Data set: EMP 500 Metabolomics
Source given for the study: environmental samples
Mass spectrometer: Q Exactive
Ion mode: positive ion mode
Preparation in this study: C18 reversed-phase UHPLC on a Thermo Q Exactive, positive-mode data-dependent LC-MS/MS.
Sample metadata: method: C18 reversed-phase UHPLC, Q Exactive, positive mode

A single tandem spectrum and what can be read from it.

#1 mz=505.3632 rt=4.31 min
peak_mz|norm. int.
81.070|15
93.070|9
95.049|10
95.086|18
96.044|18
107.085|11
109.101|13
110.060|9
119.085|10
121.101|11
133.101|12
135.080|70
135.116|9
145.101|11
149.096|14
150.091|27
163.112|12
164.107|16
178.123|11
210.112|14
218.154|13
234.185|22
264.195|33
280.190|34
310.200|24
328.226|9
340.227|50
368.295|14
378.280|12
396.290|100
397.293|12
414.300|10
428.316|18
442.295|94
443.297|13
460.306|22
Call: Ion formula C29H49N2O5+; adduct and structure open. Another ion of the same compound would help confirm this.
